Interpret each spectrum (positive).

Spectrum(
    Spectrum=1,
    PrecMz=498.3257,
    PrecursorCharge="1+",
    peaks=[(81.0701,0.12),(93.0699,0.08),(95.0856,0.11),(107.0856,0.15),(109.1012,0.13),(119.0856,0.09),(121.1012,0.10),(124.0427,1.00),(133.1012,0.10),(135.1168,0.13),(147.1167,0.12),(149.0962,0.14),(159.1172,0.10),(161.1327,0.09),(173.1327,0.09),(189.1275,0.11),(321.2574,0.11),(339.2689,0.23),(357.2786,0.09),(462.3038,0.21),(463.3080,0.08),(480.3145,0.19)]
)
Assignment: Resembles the [M+H]+ spectrum of Taurodeoxycholic acid (CC(CCC(=O)NCCS(=O)(=O)O)C1CCC2C3CCC4CC(O)CCC4(C)C3CC(O)C12C, m/z 500.3040); the precursor differs by +CH2 -O. So [M+H]+ of C27H47NO5S. Treat the relationship as a lead only. Eluted at 4.1 min.

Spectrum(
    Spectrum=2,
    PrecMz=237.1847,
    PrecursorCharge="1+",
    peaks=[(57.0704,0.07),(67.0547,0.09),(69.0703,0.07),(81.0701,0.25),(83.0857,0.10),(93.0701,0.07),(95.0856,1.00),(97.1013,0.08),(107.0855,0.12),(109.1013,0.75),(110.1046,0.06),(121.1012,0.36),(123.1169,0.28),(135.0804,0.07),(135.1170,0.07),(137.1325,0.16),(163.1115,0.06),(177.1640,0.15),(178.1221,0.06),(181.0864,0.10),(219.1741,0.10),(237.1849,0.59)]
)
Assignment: Likely formula C15H24O2 ([M+H]+, ion C15H25O2+). Eluted at 4.1 min.
Possible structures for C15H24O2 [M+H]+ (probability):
farnesoic acid, CC(C)=CCCC(C)=CCCC(C)=CC(=O)O (0.05)
Sanghuanglin, C=C1CCCC(C)(C)C1CCC(C)=CC(=O)O (0.05)
not listed (0.90)

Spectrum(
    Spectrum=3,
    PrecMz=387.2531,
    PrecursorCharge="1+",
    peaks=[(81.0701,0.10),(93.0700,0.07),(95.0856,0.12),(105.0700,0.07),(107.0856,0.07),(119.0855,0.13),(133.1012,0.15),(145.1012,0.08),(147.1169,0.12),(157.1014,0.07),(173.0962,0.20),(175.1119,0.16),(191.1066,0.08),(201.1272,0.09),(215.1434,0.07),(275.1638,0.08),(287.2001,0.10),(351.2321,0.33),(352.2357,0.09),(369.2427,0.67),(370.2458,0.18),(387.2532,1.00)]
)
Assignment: Level 3: related to the [M+H-H2O]+ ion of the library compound, CC(CCC(=O)O)C1CCC2C3C(=O)CC4CC(=O)CCC4(C)C3CCC12C, with +O (+15.9949 Da). Ion formula C24H35O4+. The formula is firmer than the structure. Eluted at 4.1 min.

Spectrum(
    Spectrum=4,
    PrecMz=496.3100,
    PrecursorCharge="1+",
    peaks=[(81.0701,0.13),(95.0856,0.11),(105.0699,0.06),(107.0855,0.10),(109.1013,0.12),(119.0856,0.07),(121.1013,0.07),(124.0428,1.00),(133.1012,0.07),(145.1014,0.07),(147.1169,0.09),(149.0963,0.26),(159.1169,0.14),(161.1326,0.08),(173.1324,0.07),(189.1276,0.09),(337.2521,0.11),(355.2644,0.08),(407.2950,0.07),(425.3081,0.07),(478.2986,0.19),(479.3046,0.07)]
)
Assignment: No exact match. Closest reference: taurohyocholic acid, CC(CCC(=O)NCCS(=O)(=O)O)C1CCC2C3C(O)C(O)C4CC(O)CCC4(C)C3CCC12C ([M+H-H2O]+ 498.2884), shifted by -1.9793 (+CH2 -O). Ion formula C27H46NO5S+. Treat the relationship as a lead only. Eluted at 4.2 min.

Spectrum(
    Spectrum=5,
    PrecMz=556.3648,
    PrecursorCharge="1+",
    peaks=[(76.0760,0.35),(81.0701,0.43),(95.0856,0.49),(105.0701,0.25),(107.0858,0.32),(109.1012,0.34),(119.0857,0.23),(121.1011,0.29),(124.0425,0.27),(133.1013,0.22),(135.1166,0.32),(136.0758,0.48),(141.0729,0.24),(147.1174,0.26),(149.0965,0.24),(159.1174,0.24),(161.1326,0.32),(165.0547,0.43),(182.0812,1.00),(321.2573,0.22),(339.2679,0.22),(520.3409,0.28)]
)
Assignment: Tyr-DCA, CC(CCC(=O)NC(Cc1ccc(O)cc1)C(=O)O)C1CCC2C3CCC4CC(O)CCC4(C)C3CC(O)C12C or a close isomer (C33H49NO6, [M+H]+). Class: Steroids and steroid derivatives. Eluted at 4.2 min.
Possible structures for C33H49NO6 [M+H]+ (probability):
Tyr-DCA, CC(CCC(=O)NC(Cc1ccc(O)cc1)C(=O)O)C1CCC2C3CCC4CC(O)CCC4(C)C3CC(O)C12C (0.33)
Tyr-CDCA, CC(CCC(=O)NC(Cc1ccc(O)cc1)C(=O)O)C1CCC2C3C(O)CC4CC(O)CCC4(C)C3CCC12C (0.08)
not listed (0.59)

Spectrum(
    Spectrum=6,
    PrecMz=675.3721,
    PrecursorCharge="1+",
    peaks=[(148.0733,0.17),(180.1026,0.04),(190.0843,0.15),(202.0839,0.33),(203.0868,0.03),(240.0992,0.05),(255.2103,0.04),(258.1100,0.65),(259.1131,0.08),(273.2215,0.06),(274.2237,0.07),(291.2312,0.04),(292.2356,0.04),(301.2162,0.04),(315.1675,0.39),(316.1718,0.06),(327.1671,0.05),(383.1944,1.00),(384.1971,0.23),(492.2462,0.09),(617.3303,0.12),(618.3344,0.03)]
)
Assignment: Not annotated. Eluted at 4.3 min.

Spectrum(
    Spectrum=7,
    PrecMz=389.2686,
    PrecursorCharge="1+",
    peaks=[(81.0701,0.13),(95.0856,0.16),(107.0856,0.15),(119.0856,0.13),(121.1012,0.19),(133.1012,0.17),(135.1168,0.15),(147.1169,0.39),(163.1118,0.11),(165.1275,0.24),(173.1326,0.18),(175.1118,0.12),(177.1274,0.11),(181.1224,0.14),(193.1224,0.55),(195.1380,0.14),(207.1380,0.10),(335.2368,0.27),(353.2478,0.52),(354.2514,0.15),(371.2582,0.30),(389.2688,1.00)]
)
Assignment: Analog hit: ChenoDeoxyCholic acid | CC(CCC(=O)O)C1CCC2C3C(O)CC4CC(O)CCC4(C)C3CCC12C | [M+H-H2O]+ | delta +13.9793 | +O -H2. Ion formula C24H37O4+. The scaffold is a hypothesis. Eluted at 4.3 min.

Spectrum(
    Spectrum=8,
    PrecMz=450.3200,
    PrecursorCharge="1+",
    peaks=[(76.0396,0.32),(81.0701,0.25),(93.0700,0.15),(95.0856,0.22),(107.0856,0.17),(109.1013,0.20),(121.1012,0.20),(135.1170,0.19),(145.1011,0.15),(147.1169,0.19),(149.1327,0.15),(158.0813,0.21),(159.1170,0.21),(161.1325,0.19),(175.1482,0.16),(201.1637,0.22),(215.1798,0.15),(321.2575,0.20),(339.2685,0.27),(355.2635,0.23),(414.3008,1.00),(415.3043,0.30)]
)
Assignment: C26H43NO5, seen as [M+H]+. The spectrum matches Glycoursodeoxycholic acid, O=C(O)CNC(=O)CCC(C)C1CCC2C3C(O)CC4CC(O)CCC4(C)C3CCC12C (MSI level 2). Alternative with the same formula: glycodeoxycholic acid (CC(CCC(=O)NCC(=O)O)C1CCC2C3CCC4CC(O)CCC4(C)C3CC(O)C12C). Eluted at 4.4 min.

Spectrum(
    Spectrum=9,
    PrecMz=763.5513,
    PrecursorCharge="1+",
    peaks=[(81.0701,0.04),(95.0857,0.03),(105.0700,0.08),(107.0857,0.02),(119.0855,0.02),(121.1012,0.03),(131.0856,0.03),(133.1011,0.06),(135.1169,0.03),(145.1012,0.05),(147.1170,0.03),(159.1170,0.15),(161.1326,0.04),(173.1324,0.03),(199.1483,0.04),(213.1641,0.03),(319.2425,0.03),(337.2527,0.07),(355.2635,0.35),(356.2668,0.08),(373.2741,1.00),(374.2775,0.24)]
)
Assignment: C48H75O7+ fits the precursor and fragments; [M+H]+ of C48H74O7. Structure not assigned. Eluted at 4.6 min.

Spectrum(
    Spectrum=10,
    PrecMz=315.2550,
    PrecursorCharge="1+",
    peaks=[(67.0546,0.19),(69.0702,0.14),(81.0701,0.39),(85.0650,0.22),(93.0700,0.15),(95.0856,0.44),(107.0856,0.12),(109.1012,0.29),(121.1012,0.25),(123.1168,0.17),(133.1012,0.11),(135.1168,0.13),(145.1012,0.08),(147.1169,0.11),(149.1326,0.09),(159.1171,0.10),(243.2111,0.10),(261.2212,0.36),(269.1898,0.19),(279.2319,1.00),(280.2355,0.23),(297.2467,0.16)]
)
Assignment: Likely formula C18H34O4 ([M+H]+, ion C18H35O4+). Eluted at 4.7 min.
Possible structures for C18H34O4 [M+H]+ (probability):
18-hydroxy-(9,10)-epoxy-octadecanoate, O=C(O)CCCCCCCC1OC1CCCCCCCCO (0.10)
not listed (0.90)

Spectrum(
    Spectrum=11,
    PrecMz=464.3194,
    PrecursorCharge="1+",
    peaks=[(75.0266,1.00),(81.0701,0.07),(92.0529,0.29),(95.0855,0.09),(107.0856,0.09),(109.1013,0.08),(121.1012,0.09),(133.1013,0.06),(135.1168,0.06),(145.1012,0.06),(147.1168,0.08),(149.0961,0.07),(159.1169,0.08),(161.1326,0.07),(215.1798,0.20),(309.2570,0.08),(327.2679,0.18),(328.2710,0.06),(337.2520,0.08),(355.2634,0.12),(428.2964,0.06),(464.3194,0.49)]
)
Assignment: Level 3: related to the [M+H]+ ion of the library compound, CSCCNC1CCC2(C)C(C1)CC(O)C1C2CC(O)C2(C)C(C(C)CCC(=O)O)CCC12, with -H2O (-18.0106 Da). Ion formula C27H46NO3S+. The link is tentative. Eluted at 4.7 min.

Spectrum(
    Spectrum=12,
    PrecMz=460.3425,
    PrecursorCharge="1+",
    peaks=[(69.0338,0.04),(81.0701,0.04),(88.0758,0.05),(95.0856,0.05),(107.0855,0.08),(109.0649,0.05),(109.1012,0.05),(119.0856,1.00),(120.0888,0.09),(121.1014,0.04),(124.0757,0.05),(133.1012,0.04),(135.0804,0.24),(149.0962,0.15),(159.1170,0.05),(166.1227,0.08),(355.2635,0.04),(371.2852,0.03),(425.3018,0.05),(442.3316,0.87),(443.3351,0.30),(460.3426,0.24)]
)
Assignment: Composition C28H46NO4+; not identified further. Eluted at 4.8 min.

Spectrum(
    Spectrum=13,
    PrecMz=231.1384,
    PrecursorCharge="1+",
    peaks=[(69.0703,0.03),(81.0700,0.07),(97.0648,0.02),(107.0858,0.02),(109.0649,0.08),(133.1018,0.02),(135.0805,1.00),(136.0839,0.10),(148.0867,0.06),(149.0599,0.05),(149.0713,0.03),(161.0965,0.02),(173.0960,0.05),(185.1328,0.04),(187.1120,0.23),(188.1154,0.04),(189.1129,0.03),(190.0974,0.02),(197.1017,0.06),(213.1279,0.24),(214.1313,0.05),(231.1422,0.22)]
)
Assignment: Composition C15H19O2+; not identified further. Eluted at 4.9 min.
Possible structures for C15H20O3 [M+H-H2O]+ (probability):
Cc1ccc2c(c1C)OC(C)(CCC(=O)O)CC2 (0.16)
not listed (0.84)

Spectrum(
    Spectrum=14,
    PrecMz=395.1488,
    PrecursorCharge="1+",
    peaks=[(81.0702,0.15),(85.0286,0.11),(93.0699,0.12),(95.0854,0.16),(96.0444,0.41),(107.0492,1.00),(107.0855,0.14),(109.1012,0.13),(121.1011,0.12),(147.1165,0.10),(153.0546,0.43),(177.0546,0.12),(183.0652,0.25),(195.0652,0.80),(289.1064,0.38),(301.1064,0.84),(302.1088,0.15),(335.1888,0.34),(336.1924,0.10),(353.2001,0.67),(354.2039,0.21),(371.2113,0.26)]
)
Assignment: Likely formula C23H22O6 ([M+H]+, ion C23H23O6+). Class: Diarylheptanoids. Eluted at 4.9 min.
Possible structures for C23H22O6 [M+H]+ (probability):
COc1cc(O)c(Cc2ccccc2O)c(O)c1C(=O)CCc1ccc(O)cc1 (0.47)
not listed (0.53)

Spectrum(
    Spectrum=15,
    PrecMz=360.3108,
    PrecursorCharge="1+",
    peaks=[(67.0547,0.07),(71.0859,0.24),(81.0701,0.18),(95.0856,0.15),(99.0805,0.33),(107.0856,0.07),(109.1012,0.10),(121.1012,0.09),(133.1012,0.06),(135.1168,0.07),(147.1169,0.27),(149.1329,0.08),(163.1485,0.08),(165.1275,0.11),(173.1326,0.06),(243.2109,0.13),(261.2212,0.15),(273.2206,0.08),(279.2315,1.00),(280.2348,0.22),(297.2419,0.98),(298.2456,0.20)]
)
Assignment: Likely formula C20H38O4 ([M+NH4]+, ion C20H42NO4+). Class: Fatty Acyls. Eluted at 4.9 min.

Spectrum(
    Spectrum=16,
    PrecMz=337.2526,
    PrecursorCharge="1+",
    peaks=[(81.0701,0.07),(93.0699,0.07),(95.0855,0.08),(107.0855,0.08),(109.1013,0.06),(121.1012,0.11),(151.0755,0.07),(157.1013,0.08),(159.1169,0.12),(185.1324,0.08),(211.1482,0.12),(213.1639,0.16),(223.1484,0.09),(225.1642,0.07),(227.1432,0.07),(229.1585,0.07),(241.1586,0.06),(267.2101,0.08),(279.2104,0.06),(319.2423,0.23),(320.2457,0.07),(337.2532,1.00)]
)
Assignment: Composition C24H33O+; not identified further. May be an in-source fragment. Eluted at 5.0 min.

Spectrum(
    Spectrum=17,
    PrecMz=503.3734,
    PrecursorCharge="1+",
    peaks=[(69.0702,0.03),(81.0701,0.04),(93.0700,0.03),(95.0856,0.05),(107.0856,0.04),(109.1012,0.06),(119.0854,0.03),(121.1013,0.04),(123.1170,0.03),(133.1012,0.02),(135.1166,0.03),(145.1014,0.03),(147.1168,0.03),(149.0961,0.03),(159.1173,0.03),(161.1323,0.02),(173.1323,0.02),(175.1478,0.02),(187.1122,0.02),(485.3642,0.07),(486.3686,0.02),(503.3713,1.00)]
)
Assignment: Composition C31H51O5+; not identified further. Eluted at 5.0 min.

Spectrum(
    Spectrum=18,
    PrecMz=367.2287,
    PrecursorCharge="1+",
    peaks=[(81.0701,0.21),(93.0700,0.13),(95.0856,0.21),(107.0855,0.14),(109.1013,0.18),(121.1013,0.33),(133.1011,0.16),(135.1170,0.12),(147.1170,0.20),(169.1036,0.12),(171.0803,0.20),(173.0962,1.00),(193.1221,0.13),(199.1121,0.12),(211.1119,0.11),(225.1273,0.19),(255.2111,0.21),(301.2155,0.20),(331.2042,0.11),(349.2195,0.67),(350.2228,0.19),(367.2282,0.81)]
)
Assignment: Composition C24H31O3+; not identified further. Class: Steroids and steroid derivatives. Eluted at 5.0 min.

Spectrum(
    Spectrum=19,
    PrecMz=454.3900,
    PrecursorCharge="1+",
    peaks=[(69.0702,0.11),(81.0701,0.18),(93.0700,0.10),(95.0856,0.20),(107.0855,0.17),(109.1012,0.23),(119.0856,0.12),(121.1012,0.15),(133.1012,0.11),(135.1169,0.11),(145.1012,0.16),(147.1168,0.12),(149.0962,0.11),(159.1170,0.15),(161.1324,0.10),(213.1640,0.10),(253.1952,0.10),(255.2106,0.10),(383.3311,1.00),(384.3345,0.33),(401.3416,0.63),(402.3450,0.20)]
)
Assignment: 5beta-cholestane-3alpha,7alpha,12alpha,26-tetrol, CC(CO)CCCC(C)C1CCC2C3C(O)CC4CC(O)CCC4(C)C3CC(O)C12C or a close isomer (C27H48O4, [M+NH4]+). Eluted at 5.1 min.
Possible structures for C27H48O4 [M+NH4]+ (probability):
5beta-cholestane-3alpha,7alpha,12alpha,26-tetrol, CC(CO)CCCC(C)C1CCC2C3C(O)CC4CC(O)CCC4(C)C3CC(O)C12C (0.42)
5beta-Cholestane-3alpha,7alpha,12alpha,23-tetrol, CC(C)CC(O)CC(C)C1CCC2C3C(O)CC4CC(O)CCC4(C)C3CC(O)C12C (0.05)
Cholestane-3,7,12,25-tetrol, CC(CCCC(C)(C)O)C1CCC2C3C(O)CC4CC(O)CCC4(C)C3CC(O)C12C (0.04)
5alpha-Cholestane-3alpha,7alpha,16alpha,26-tetrol, CC(CO)CCCC(C)C1C(O)CC2C3C(O)CC4CC(O)CCC4(C)C3CCC21C (0.04)
5beta-cholestane-3alpha,7alpha,12alpha,24-tetrol, CC(C)C(O)CCC(C)C1CCC2C3C(O)CC4CC(O)CCC4(C)C3CC(O)C12C (0.03)
not listed (0.42)

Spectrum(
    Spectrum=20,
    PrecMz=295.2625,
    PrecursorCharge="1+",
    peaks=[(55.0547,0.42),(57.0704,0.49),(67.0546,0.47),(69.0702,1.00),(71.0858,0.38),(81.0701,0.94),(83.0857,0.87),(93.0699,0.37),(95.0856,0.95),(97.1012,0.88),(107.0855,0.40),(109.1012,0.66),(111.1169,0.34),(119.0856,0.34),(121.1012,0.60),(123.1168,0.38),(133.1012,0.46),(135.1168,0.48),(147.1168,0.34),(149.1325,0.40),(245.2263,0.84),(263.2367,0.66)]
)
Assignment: Composition C19H35O2+; not identified further. Eluted at 5.2 min.

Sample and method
Sample origin: Rattus norvegicus
MS platform: Q Exactive
Sample: material: feces
Study: ONR RatStudy
Repository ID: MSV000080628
